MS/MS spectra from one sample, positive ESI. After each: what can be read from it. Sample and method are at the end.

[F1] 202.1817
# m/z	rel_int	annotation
155.9802	3
156.1741	4
174.1872	100	C10H24NO+ (loss of CO)
184.1717	26	C11H22NO+ (loss of H2O)
202.1817	99	C11H24NO2+ (precursor)
Assignment: Ion C11H24NO2+, likely [M+H]+ of C11H23NO2; structure open. RT 3.1 min.
Chance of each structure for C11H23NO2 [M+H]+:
CCCCCCCCN(C=O)CCO (in silico): 18%
not listed: 82%

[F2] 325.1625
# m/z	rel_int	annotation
81.0697	12	C6H9+
122.1085	4
123.1172	38	C9H15+
205.1251	3
243.1702	5
244.1625	5
263.1702	4
265.1428	15
323.1827	33
325.1645	100	C15H26NaO6+ (precursor)
Assignment: Ion C15H26NaO6+, likely [M+Na]+ of C15H26O6; structure open. RT 3.4 min.
Chance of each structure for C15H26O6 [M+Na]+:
2,2-bis(acetyloxymethyl)heptyl acetate, CCCCCC(COC(C)=O)(COC(C)=O)COC(C)=O: 8%
(3,6-diacetyloxy-2,4-dimethylheptyl) acetate, CC(=O)OCC(C)C(OC(C)=O)C(C)CC(C)OC(C)=O: 8%
not listed: 84%

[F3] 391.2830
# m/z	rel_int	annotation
79.0532	24	C6H7+
93.0690	23	C7H9+
121.1031	20
149.1321	100	C11H17+
215.1820	28	C16H23+ (loss of C8H16O4)
269.1767	32	C15H25O4+ (loss of C9H14)
327.2679	52	C23H35O+ (loss of CH2O2 + H2O)
355.2650	37	C24H35O2+ (loss of 2 H2O)
373.2759	45	C24H37O3+ (loss of H2O)
389.2702	74
Assignment: Best ion formula, uncertain: C24H39O4+. RT 3.5 min.

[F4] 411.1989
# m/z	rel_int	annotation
93.0703	4	C7H9+
107.0850	4	C8H11+
121.1004	2
149.1318	22
291.1574	5
349.1982	3	C18H30NaO5+ (loss of CH2O3)
351.1772	27	C17H28NaO6+ (loss of C2H4O2)
352.1813	5
409.2243	10
411.1982	100	C19H32NaO8+ (precursor)
Assignment: Ion C19H32NaO8+, likely [M+Na]+ of C19H32O8; structure open. Class: Carboxylic acids and derivatives. RT 3.5 min.

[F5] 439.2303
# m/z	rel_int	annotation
95.0852	4	C7H11+
121.1020	4	C9H13+
135.1162	5
177.1627	5
199.1694	7	C12H23O2+
299.2580	20	C18H35O3+ (loss of C3HNaO5)
377.2280	3	C20H34NaO5+ (loss of CH2O3)
379.2106	22	C19H32NaO6+ (loss of C2H4O2)
437.2503	9
439.2303	100	C21H36NaO8+ (precursor)
Assignment: Ion C21H36NaO8+, likely [M+Na]+ of C21H36O8; structure open. RT 3.9 min.

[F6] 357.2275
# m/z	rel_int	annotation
79.0540	20	C6H7+
81.0707	12	C6H9+
93.0706	18	C7H9+
95.0844	32	C7H11+
107.0850	24	C8H11+
109.1004	12	C8H13+
121.1013	51	C9H13+
135.1169	27	C10H15+
177.1639	100	C13H21+ (loss of C6H12O6)
178.1665	17
Assignment: Ion C19H33O6+, likely [M+H]+ of C19H32O6; structure open. RT 4.0 min.

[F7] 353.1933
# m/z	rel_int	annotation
81.0687	5
85.0642	3	C5H9O+
95.0846	8
109.0999	5
147.0791	3
151.1474	18
271.1894	5
293.1738	18
351.2151	13
353.1933	100	C17H30NaO6+ (precursor)
Assignment: Ion C17H30NaO6+, likely [M+Na]+ of C17H30O6; structure open. RT 4.1 min.
Chance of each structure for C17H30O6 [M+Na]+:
(3,7-diacetyloxy-2,8-dimethylnonan-5-yl) acetate, CC(=O)OC(CC(OC(C)=O)C(C)C)CC(OC(C)=O)C(C)C: 11%
2,2-bis(acetyloxymethyl)nonyl acetate, CCCCCCCC(COC(C)=O)(COC(C)=O)COC(C)=O: 11%
not listed: 78%

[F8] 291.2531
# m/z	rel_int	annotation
85.1009	26	C6H13+
89.0588	91
90.0635	7
99.1155	9	C7H15+ (loss of C9H20O4)
107.0703	11	C4H11O3+ (loss of C12H24O)
133.0844	13
151.0954	100	C6H15O4+ (loss of C10H20)
163.1493	3
171.1428	3
Assignment: Ion C16H35O4+, likely [M+H]+ of C16H34O4; structure open. Class: Organooxygen compounds. RT 4.2 min.
Chance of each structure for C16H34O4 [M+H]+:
2-[2-(2-decoxyethoxy)ethoxy]ethanol, CCCCCCCCCCOCCOCCOCCO: 30%
2-[2-[2-(8-methylnonoxy)ethoxy]ethoxy]ethanol, CC(C)CCCCCCCOCCOCCOCCO: 16%
2-[2-[2-(7-methylnonoxy)ethoxy]ethoxy]ethanol, CCC(C)CCCCCCOCCOCCOCCO: 6%
2-[2-[2-(3-methylnonoxy)ethoxy]ethoxy]ethanol, CCCCCCC(C)CCOCCOCCOCCO: 6%
not listed: 42%

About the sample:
Organism: Homo sapiens
Acquired on: maXis
Preparation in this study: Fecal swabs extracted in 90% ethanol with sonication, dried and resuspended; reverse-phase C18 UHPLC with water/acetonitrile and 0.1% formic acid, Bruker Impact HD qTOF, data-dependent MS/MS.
Extract: 90% ethanol
Material: feces (swab extract)
Project: AMG 500 09202016
MassIVE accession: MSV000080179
